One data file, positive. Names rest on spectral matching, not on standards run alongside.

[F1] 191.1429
main peaks, >10%	191.143 [precursor] 173.133 [C13H17+ loss of H2O] 145.101 135.081 131.086 123.081 [C8H11O+ loss of C5H8]
other peaks, <10%	173.096 163.112 [C11H15O+ loss of C2H4] 159.117 [C12H15+ loss of CH4O] 149.133 [C11H17+ loss of C2H2O] 149.096 [C10H13O+ loss of C3H6] 147.117 [C11H15+ loss of C2H4O] 135.117 [C10H15+ loss of C3H4O] 133.101 121.101 121.065 [C8H9O+ loss of C5H10] 119.086 [C9H11+ loss of C4H8O] 117.070 [C9H9+ loss of C4H10O] 109.102 [C8H13+ loss of C5H6O] 109.065 [C7H9O+ loss of C6H10] 107.086 [C8H11+ loss of C5H8O] 105.070 [C8H9+ loss of C5H10O] 95.086 [C7H11+ loss of C6H8O] 95.050 [C6H7O+ loss of C7H12] 93.070 [C7H9+ loss of C6H10O] 91.055 [C7H7+ loss of C6H12O] 81.071 [C6H9+ loss of C7H10O] 79.055 [C6H7+ loss of C7H12O]
Interpretation: The ion is C13H19O+. Eluted at 569 s.

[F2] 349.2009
main peaks, >10%	349.200 [precursor] 331.191 [C20H27O4+ loss of H2O] 317.138 275.128 [C16H19O4+ loss of C4H10O] 173.096 [C12H13O+ loss of C8H16O4] 161.096 [C11H13O+ loss of C9H16O4] 159.117 [C12H15+ loss of C8H14O5] 157.101 [C12H13+ loss of C8H16O5] 149.096 [C10H13O+] 147.080 [C10H11O+] 145.101 135.081 133.101 131.086 123.081 [C8H11O+] 121.101 119.086 [C9H11+] 117.070 [C9H9+] 109.102 [C8H13+] 109.065 [C7H9O+] 107.086 [C8H11+] 105.070 [C8H9+] 95.086 [C7H11+] 95.050 [C6H7O+] 93.070 [C7H9+] 91.055 [C7H7+] 81.070 [C6H9+] 79.055 [C6H7+]
Interpretation: C20H29O5+; most likely C20H28O5 as [M+H]+. No structure assigned. Eluted at 534 s.

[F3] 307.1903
main peaks, >10%	307.190 [precursor] 289.180 [C18H25O3+ loss of H2O] 275.164 [C17H23O3+ loss of CH4O] 247.132 [C15H19O3+ loss of C3H8O] 229.159 [C16H21O+ loss of C2H6O3] 215.143 [C15H19O+ loss of C3H8O3] 201.128 [C14H17O+ loss of C4H10O3] 177.128 [C12H17O+ loss of C6H10O3] 173.133 [C13H17+ loss of C5H10O4] 173.096 [C12H13O+ loss of C6H14O3] 159.117 [C12H15+ loss of C6H12O4] 149.096 [C10H13O+ loss of C8H14O3] 145.101 137.096 [C9H13O+ loss of C9H14O3] 135.081 133.101 131.086 123.081 [C8H11O+ loss of C10H16O3] 121.101 119.086 [C9H11+ loss of C9H16O4] 109.102 [C8H13+ loss of C10H14O4] 109.065 [C7H9O+ loss of C11H18O3] 107.086 [C8H11+] 105.070 [C8H9+] 95.086 [C7H11+] 93.070 [C7H9+] 91.055 [C7H7+] 81.071 [C6H9+]
Interpretation: The ion is C18H27O4+. Eluted at 576 s.

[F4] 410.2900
main peaks, >10%	227.143 209.133 [C16H17+] 195.117 [C15H15+] 185.132 [C14H17+] 183.117 [C14H15+] 181.101 [C14H13+] 171.117 [C13H15+] 169.101 [C13H13+] 167.085 [C13H11+] 159.117 [C12H15+] 157.101 [C12H13+] 155.086 [C12H11+] 147.081 [C10H11O+] 145.101 143.086 [C11H11+] 141.070 [C11H9+] 133.101 131.086 129.070 [C10H9+] 119.086 [C9H11+] 117.070 [C9H9+] 107.086 [C8H11+] 105.070 [C8H9+] 95.086 [C7H11+] 93.070 [C7H9+] 91.055 [C7H7+] 81.071 [C6H9+] 79.055 [C6H7+]
Interpretation: C23H40NO5+; most likely C23H36O5 as [M+NH4]+. No structure assigned. Eluted at 567 s.

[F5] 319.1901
main peaks, >10%	319.189 [precursor] 301.180 [C19H25O3+ loss of H2O] 287.164 [C18H23O3+ loss of CH4O] 287.128 247.170 [C16H23O2+ loss of C3H4O2] 199.112 [C14H15O+ loss of C5H12O3] 185.132 [C14H17+ loss of C5H10O4] 185.096 [C13H13O+ loss of C6H14O3] 173.096 [C12H13O+ loss of C7H14O3] 159.117 [C12H15+ loss of C7H12O4] 157.101 [C12H13+ loss of C7H14O4] 149.096 [C10H13O+ loss of C9H14O3] 145.101 135.081 133.101 131.086 123.081 [C8H11O+ loss of C11H16O3] 121.101 121.065 [C8H9O+ loss of C11H18O3] 119.086 [C9H11+] 109.065 [C7H9O+] 107.086 [C8H11+] 105.070 [C8H9+] 95.086 [C7H11+] 93.070 [C7H9+] 91.055 [C7H7+] 81.070 [C6H9+] 79.055 [C6H7+]
Interpretation: The ion is C19H27O4+. Eluted at 544 s.

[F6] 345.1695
main peaks, >10%	345.169 [precursor] 327.196 327.159 [C20H23O4+ loss of H2O] 299.164 [C19H23O3+ loss of CH2O2] 287.127 [C17H19O4+ loss of C3H6O] 285.149 [C18H21O3+ loss of C2H4O2] 267.138 [C18H19O2+ loss of C2H6O3] 207.065 [C11H11O4+ loss of C9H14O] 165.091 [C10H13O2+ loss of C10H12O3] 165.055 [C9H9O3+ loss of C11H16O2] 149.096 [C10H13O+ loss of C10H12O4] 149.023 [C8H5O3+ loss of C12H20O2] 147.080 [C10H11O+ loss of C10H14O4] 145.101 135.080 133.101 131.086 123.081 [C8H11O+] 121.101 121.065 [C8H9O+] 119.086 [C9H11+] 109.065 [C7H9O+] 107.086 [C8H11+] 105.070 [C8H9+] 95.086 [C7H11+] 93.070 [C7H9+] 91.055 [C7H7+] 81.070 [C6H9+]
Interpretation: The ion is C20H25O5+. Eluted at 526 s.

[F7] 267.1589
main peaks, >10%	267.159 [precursor] 249.148 [C15H21O3+ loss of H2O] 235.133 [C14H19O3+ loss of CH4O] 231.138 [C15H19O2+ loss of 2 H2O] 217.123 [C14H17O2+ loss of CH6O2] 207.138 [C13H19O2+ loss of C2H4O2] 189.127 [C13H17O+ loss of C2H6O3] 175.112 [C12H15O+ loss of C3H8O3] 171.117 [C13H15+ loss of C2H8O4] 165.091 [C10H13O2+ loss of C5H10O2] 161.132 [C12H17+ loss of C3H6O4] 147.117 [C11H15+ loss of C4H8O4] 147.080 [C10H11O+ loss of C5H12O3] 145.101 137.096 [C9H13O+ loss of C6H10O3] 137.060 [C8H9O2+ loss of C7H14O2] 133.101 123.117 [C9H15+ loss of C6H8O4] 123.081 [C8H11O+ loss of C7H12O3] 121.101 119.086 [C9H11+ loss of C6H12O4] 109.102 [C8H13+ loss of C7H10O4] 109.065 [C7H9O+ loss of C8H14O3] 107.086 [C8H11+ loss of C7H12O4] 105.070 [C8H9+ loss of C7H14O4] 95.086 [C7H11+ loss of C8H12O4] 93.070 [C7H9+ loss of C8H14O4] 81.071 [C6H9+ loss of C9H14O4]
Interpretation: The ion is C15H23O4+. Eluted at 549 s.

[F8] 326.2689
main peaks, >10%	308.258 [C19H34NO2+ loss of H2O] 290.248 [C19H32NO+ loss of 2 H2O] 181.159 [C12H21O+ loss of C7H15NO2] 139.075 [C8H11O2+ loss of C11H25NO] 112.076 [C6H10NO+] 110.060 [C6H8NO+] 94.066 [C6H8N+] 82.066 [C5H8N+] 80.050 [C5H6N+]
other peaks, <10%	326.270 [precursor] 291.159 278.248 [C18H32NO+ loss of CH4O2] 277.143 249.149 153.091 125.060 119.086 [C9H11+] 113.060 109.102 [C8H13+] 107.086 [C8H11+] 105.070 97.102 [C7H13+] 95.086 [C7H11+] 95.050 [C6H7O+] 93.070 [C7H9+] 91.055 [C7H7+] 83.086 [C6H11+] 81.071 [C6H9+]
Interpretation: The ion is C19H36NO3+. Eluted at 538 s.

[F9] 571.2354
main peaks, >10%	571.235 [precursor] 467.190 [C21H32NaO10+ loss of C4H8O3] 385.147 [C16H26NaO9+ loss of C9H14O4] 381.152 [C17H26NaO8+ loss of C8H14O5] 299.110 [C12H20NaO7+] 295.115 [C13H20NaO6+] 281.099 [C12H18NaO6+] 213.073 [C8H14NaO5+] 209.079 [C9H14NaO4+] 195.063 [C8H12NaO4+]
other peaks, <10%	471.184 [C20H32NaO11+ loss of C5H8O2] 161.096 [C11H13O+] 145.101 145.086 143.085 [C11H11+] 135.081 133.101 121.102 119.086 [C9H11+] 109.102 [C8H13+] 109.065 [C7H9O+] 107.086 [C8H11+] 105.070 [C8H9+] 95.086 [C7H11+] 95.050 [C6H7O+] 93.071 [C7H9+] 91.055 [C7H7+] 81.070 [C6H9+]
Interpretation: C25H40NaO13+; most likely C25H40O13 as [M+Na]+. No structure assigned. Class: Carboxylic acids and derivatives. Eluted at 553 s.
Ranked candidates for C25H40O13 [M+Na]+: CCC(O)C(=O)OC(CC)C(=O)OC(CC)C(=O)OC(CC)C(=O)OC(CC)C(=O)OC(CC)C(=O)OC, p=7%; COC(=O)CC(C)OC(=O)CC(C)OC(=O)CC(C)OC(=O)CC(C)OC(=O)CC(C)OC(=O)CC(C)O (in silico), p=6%; not listed, p=87%

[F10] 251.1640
main peaks, >10%	251.164 [precursor] 233.153 [C15H21O2+ loss of H2O] 219.138 [C14H19O2+ loss of CH4O] 219.102 201.091 191.143 [C13H19O+ loss of C2H4O2] 191.107 [C12H15O2+ loss of C3H8O] 177.127 [C12H17O+ loss of C3H6O2] 177.091 [C11H13O2+ loss of C4H10O] 173.133 [C13H17+ loss of C2H6O3] 173.096 [C12H13O+ loss of C3H10O2] 163.075 [C10H11O2+ loss of C5H12O] 159.117 [C12H15+ loss of C3H8O3] 159.081 149.096 [C10H13O+ loss of C5H10O2] 145.101 135.081 133.101 131.086 121.101 119.086 [C9H11+ loss of C6H12O3] 109.102 [C8H13+ loss of C7H10O3] 107.086 [C8H11+ loss of C7H12O3] 105.070 [C8H9+ loss of C7H14O3] 95.086 [C7H11+ loss of C8H12O3] 95.050 [C6H7O+ loss of C9H16O2] 93.070 [C7H9+ loss of C8H14O3] 81.071 [C6H9+ loss of C9H14O3]
Interpretation: C15H23O3+; most likely C15H22O3 as [M+H]+. No structure assigned. Eluted at 533 s.

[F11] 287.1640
main peaks, >10%	287.164 [precursor] 269.154 [C18H21O2+ loss of H2O] 229.122 [C15H17O2+ loss of C3H6O] 227.143 [C16H19O+ loss of C2H4O2] 205.122 [C13H17O2+ loss of C5H6O] 187.112 [C13H15O+ loss of C5H8O2] 177.128 [C12H17O+ loss of C6H6O2] 173.096 [C12H13O+ loss of C6H10O2] 171.117 [C13H15+ loss of C5H8O3] 159.117 [C12H15+ loss of C6H8O3] 157.101 [C12H13+ loss of C6H10O3] 149.096 [C10H13O+ loss of C8H10O2] 145.101 143.086 [C11H11+ loss of C7H12O3] 133.101 131.086 121.101 119.086 [C9H11+ loss of C9H12O3] 117.070 [C9H9+ loss of C9H14O3] 109.102 [C8H13+ loss of C10H10O3] 109.065 [C7H9O+ loss of C11H14O2] 107.086 [C8H11+ loss of C10H12O3] 105.070 [C8H9+ loss of C10H14O3] 95.086 [C7H11+ loss of C11H12O3] 95.050 [C6H7O+ loss of C12H16O2] 93.070 [C7H9+ loss of C11H14O3] 91.055 [C7H7+ loss of C11H16O3] 81.071 [C6H9+]
Interpretation: The ion is C18H23O3+. Eluted at 564 s.

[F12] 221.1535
main peaks, >10%	221.153 [precursor] 203.143 [C14H19O+ loss of H2O] 189.127 [C13H17O+ loss of CH4O] 189.091 171.117 [C13H15+ loss of CH6O2] 165.091 [C10H13O2+ loss of C4H8] 163.112 [C11H15O+ loss of C3H6O] 161.132 [C12H17+ loss of C2H4O2] 161.096 [C11H13O+ loss of C3H8O] 147.117 [C11H15+ loss of C3H6O2] 147.081 [C10H11O+ loss of C4H10O] 145.101 143.086 [C11H11+ loss of C3H10O2] 137.096 [C9H13O+ loss of C5H8O] 133.101 133.065 [C9H9O+ loss of C5H12O] 131.086 127.075 [C7H11O2+ loss of C7H10] 124.088 123.081 [C8H11O+ loss of C6H10O] 121.101 119.086 [C9H11+ loss of C5H10O2] 111.081 [C7H11O+ loss of C7H10O] 109.065 [C7H9O+ loss of C7H12O] 107.086 [C8H11+ loss of C6H10O2] 105.070 [C8H9+ loss of C6H12O2] 91.055 [C7H7+ loss of C7H14O2] 85.065 [C5H9O+ loss of C9H12O]
Interpretation: The ion is C14H21O2+. Eluted at 556 s.

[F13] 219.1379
main peaks, >10%	219.138 [precursor] 191.143 [C13H19O+ loss of CO] 173.132 [C13H17+ loss of CH2O2] 159.117 [C12H15+ loss of C2H4O2] 145.101 131.086 123.081 [C8H11O+ loss of C6H8O] 123.044 [C7H7O2+ loss of C7H12] 119.086 [C9H11+ loss of C5H8O2] 117.070 [C9H9+ loss of C5H10O2] 95.086 [C7H11+ loss of C7H8O2]
other peaks, <10%	201.127 [C14H17O+ loss of H2O] 187.112 [C13H15O+ loss of CH4O] 177.091 [C11H13O2+ loss of C3H6] 163.075 [C10H11O2+ loss of C4H8] 159.081 [C11H11O+ loss of C3H8O] 149.060 [C9H9O2+ loss of C5H10] 147.117 [C11H15+ loss of C3H4O2] 137.096 [C9H13O+ loss of C5H6O] 135.080 135.044 [C8H7O2+ loss of C6H12] 133.101 121.101 109.065 [C7H9O+ loss of C7H10O] 107.086 [C8H11+ loss of C6H8O2] 105.070 [C8H9+ loss of C6H10O2] 93.070 [C7H9+ loss of C7H10O2] 91.055 [C7H7+ loss of C7H12O2]
Interpretation: The ion is C14H19O2+. Eluted at 573 s.

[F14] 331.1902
main peaks, >10%	331.190 [precursor] 313.180 [C20H25O3+ loss of H2O] 271.170 [C18H23O2+ loss of C2H4O2] 271.133 [C17H19O3+ loss of C3H8O] 211.112 [C15H15O+ loss of C5H12O3] 183.117 [C14H15+ loss of C6H12O4] 173.096 [C12H13O+ loss of C8H14O3] 171.117 [C13H15+ loss of C7H12O4] 169.101 [C13H13+ loss of C7H14O4] 161.096 [C11H13O+ loss of C9H14O3] 159.117 [C12H15+ loss of C8H12O4] 157.101 [C12H13+ loss of C8H14O4] 149.096 [C10H13O+ loss of C10H14O3] 145.101 143.086 [C11H11+ loss of C9H16O4] 135.081 133.101 131.086 121.101 119.086 [C9H11+] 109.065 [C7H9O+] 107.086 [C8H11+] 105.070 [C8H9+] 95.086 [C7H11+] 95.050 [C6H7O+] 93.070 [C7H9+] 91.055 [C7H7+] 81.071 [C6H9+]
Interpretation: The ion is C20H27O4+. Eluted at 540 s.

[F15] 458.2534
main peaks, >10%	400.212 [C23H30NO5+ loss of C3H6O] 382.201 [C23H28NO4+ loss of C3H8O2] 324.196 [C21H26NO2+ loss of C5H10O4] 289.159 208.097 [C11H14NO3+] 206.118 [C12H16NO2+] 178.086 [C10H12NO2+] 173.096 [C12H13O+] 172.112 [C12H14N+] 169.101 [C13H13+] 155.085 [C12H11+] 147.117 [C11H15+] 145.101 141.070 [C11H9+] 135.081 133.065 [C9H9O+] 131.086 129.070 [C10H9+] 120.081 [C8H10N+] 119.086 [C9H11+] 117.070 [C9H9+] 109.065 [C7H9O+] 107.086 [C8H11+] 105.070 [C8H9+] 95.086 [C7H11+] 93.070 [C7H9+] 91.055 [C7H7+] 81.070 [C6H9+]
Interpretation: The ion is C26H36NO6+. Eluted at 564 s.

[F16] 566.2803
main peaks, >10%	291.144 [C13H23O7+] 259.117 [C12H19O6+] 241.107 [C12H17O5+] 205.107 [C9H17O5+] 173.081 [C8H13O4+] 155.070 [C8H11O3+] 119.071 [C5H11O3+] 101.060 [C5H9O2+] 87.045 [C4H7O2+]
other peaks, <10%	377.180 [C17H29O9+ loss of C8H15NO4] 345.155 [C16H25O8+] 273.133 191.091 [C8H15O5+] 187.096 [C9H15O4+] 149.096 147.080 145.101 135.081 133.102 131.086 121.065 109.065 107.086 105.070 105.055 95.086 93.070 81.070
Interpretation: C25H44NO13+; most likely C25H40O13 as [M+NH4]+. No structure assigned. Class: Carboxylic acids and derivatives. Eluted at 553 s.
Ranked candidates for C25H40O13 [M+NH4]+: COC(=O)CC(C)OC(=O)CC(C)OC(=O)CC(C)OC(=O)CC(C)OC(=O)CC(C)OC(=O)CC(C)O (in silico), p=16%; not listed, p=84%

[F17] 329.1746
main peaks, >10%	329.174 [precursor] 311.164 [C20H23O3+ loss of H2O] 269.154 [C18H21O2+ loss of C2H4O2] 269.118 [C17H17O3+ loss of C3H8O] 231.102 [C14H15O3+ loss of C6H10O] 217.086 [C13H13O3+ loss of C7H12O] 191.070 [C11H11O3+ loss of C9H14O] 175.076 [C11H11O2+ loss of C9H14O2] 173.132 [C13H17+ loss of C7H8O4] 159.117 [C12H15+ loss of C8H10O4] 149.096 [C10H13O+ loss of C10H12O3] 145.101 135.081 133.101 131.086 121.101 119.086 [C9H11+] 109.101 [C8H13+] 109.065 [C7H9O+] 107.086 [C8H11+] 105.070 [C8H9+] 98.985 95.086 [C7H11+] 95.050 [C6H7O+] 93.070 [C7H9+] 91.055 [C7H7+] 81.071 [C6H9+] 79.055 [C6H7+]
Interpretation: The ion is C20H25O4+. Eluted at 572 s.

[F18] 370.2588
main peaks, >10%	211.148 173.096 [C12H13O+ loss of C8H23NO4] 171.117 [C13H15+ loss of C7H21NO5] 169.101 [C13H13+] 165.128 [C11H17O+] 157.101 [C12H13+] 155.085 [C12H11+] 149.096 [C10H13O+] 145.101 143.086 [C11H11+] 135.081 133.101 131.086 129.070 [C10H9+] 121.101 119.086 [C9H11+] 117.070 [C9H9+] 109.101 [C8H13+] 109.065 [C7H9O+] 107.086 [C8H11+] 105.070 [C8H9+] 95.086 [C7H11+] 95.050 [C6H7O+] 93.070 [C7H9+] 91.055 [C7H7+] 83.086 [C6H11+] 81.070 [C6H9+] 79.055 [C6H7+]
Interpretation: C20H36NO5+; most likely C20H32O5 as [M+NH4]+. No structure assigned. Eluted at 543 s.
Ranked candidates for C20H32O5 [M+NH4]+: Thromboxane A2, CCCCCC(O)C=CC1OC2CC(O2)C1CC=CCCCC(=O)O, p=13%; not listed, p=87%

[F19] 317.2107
main peaks, >10%	317.210 [precursor] 299.200 [C20H27O2+ loss of H2O] 285.148 281.189 [C20H25O+ loss of 2 H2O] 243.138 [C16H19O2+ loss of C4H10O] 231.138 [C15H19O2+ loss of C5H10O] 229.122 [C15H17O2+ loss of C5H12O] 225.127 211.112 191.143 [C13H19O+ loss of C7H10O2] 177.091 [C11H13O2+ loss of C9H16O] 161.096 [C11H13O+ loss of C9H16O2] 159.117 [C12H15+ loss of C8H14O3] 145.101 137.133 [C10H17+ loss of C10H12O3] 135.080 133.101 123.117 [C9H15+ loss of C11H14O3] 123.081 [C8H11O+ loss of C12H18O2] 121.065 [C8H9O+ loss of C12H20O2] 119.086 [C9H11+ loss of C11H18O3] 109.101 [C8H13+] 107.086 [C8H11+] 107.050 [C7H7O+] 105.070 [C8H9+] 95.086 [C7H11+] 93.070 [C7H9+] 81.071 [C6H9+]
Interpretation: The ion is C20H29O3+. Eluted at 564 s.

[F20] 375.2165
main peaks, >10%	375.215 [precursor] 343.191 [C21H27O4+ loss of CH4O] 311.164 [C20H23O3+ loss of C2H8O2] 283.169 [C19H23O2+ loss of C3H8O3] 269.153 [C18H21O2+ loss of C4H10O3] 217.122 [C14H17O2+ loss of C8H14O3] 185.096 [C13H13O+ loss of C9H18O4] 165.055 [C9H9O3+] 157.101 [C12H13+] 147.080 [C10H11O+] 145.101 143.086 [C11H11+] 143.070 [C7H11O3+] 135.080 133.101 131.086 121.101 121.065 [C8H9O+] 119.086 [C9H11+] 115.076 [C6H11O2+] 109.102 [C8H13+] 109.065 [C7H9O+] 107.086 [C8H11+] 105.070 [C8H9+] 95.086 [C7H11+] 93.070 [C7H9+] 91.055 [C7H7+] 81.071 [C6H9+]
Interpretation: The ion is C22H31O5+. Eluted at 554 s.

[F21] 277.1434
main peaks, >10%	277.143 [precursor] 259.169 259.133 [C16H19O3+ loss of H2O] 245.118 [C15H17O3+ loss of CH4O] 241.122 [C16H17O2+ loss of 2 H2O] 231.138 [C15H19O2+ loss of CH2O2] 217.122 [C14H17O2+ loss of C2H4O2] 215.107 [C14H15O2+ loss of C2H6O2] 203.107 [C13H15O2+ loss of C3H6O2] 199.112 [C14H15O+ loss of C2H6O3] 189.127 [C13H17O+ loss of C3H4O3] 189.091 [C12H13O2+ loss of C4H8O2] 175.112 [C12H15O+ loss of C4H6O3] 171.117 [C13H15+ loss of C3H6O4] 165.091 [C10H13O2+ loss of C6H8O2] 161.096 [C11H13O+ loss of C5H8O3] 157.101 [C12H13+ loss of C4H8O4] 145.101 143.086 [C11H11+ loss of C5H10O4] 137.060 [C8H9O2+ loss of C8H12O2] 133.101 121.101 119.086 [C9H11+ loss of C7H10O4] 109.065 [C7H9O+ loss of C9H12O3] 107.086 [C8H11+ loss of C8H10O4] 95.086 [C7H11+ loss of C9H10O4] 93.070 [C7H9+ loss of C9H12O4] 81.070 [C6H9+ loss of C10H12O4]
Interpretation: The ion is C16H21O4+. Eluted at 535 s.

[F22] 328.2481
main peaks, >10%	328.248 [precursor] 310.237 [C18H32NO3+ loss of H2O] 176.128 [C8H18NO3+ loss of C10H16O] 158.118 [C8H16NO2+ loss of C10H18O2] 140.107 [C8H14NO+ loss of C10H20O3]
other peaks, <10%	141.091 135.117 [C10H15+ loss of C8H19NO4] 123.081 [C8H11O+] 112.112 [C7H14N+] 107.086 [C8H11+] 99.081 98.097 98.060 95.086 93.070 84.045 81.070 79.055
Interpretation: C18H33NO4, [M+H]+: CC(C)CC1NC(=O)CCCCCCCC(C)OC(=O)CC1O or an isomer (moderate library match). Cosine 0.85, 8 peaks. Eluted at 531 s.

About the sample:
Source given for the study: environmental samples
Acquired on: Q Exactive
Material: seawater dissolved organic matter
Method: IODA acquisition, positive mode
Title: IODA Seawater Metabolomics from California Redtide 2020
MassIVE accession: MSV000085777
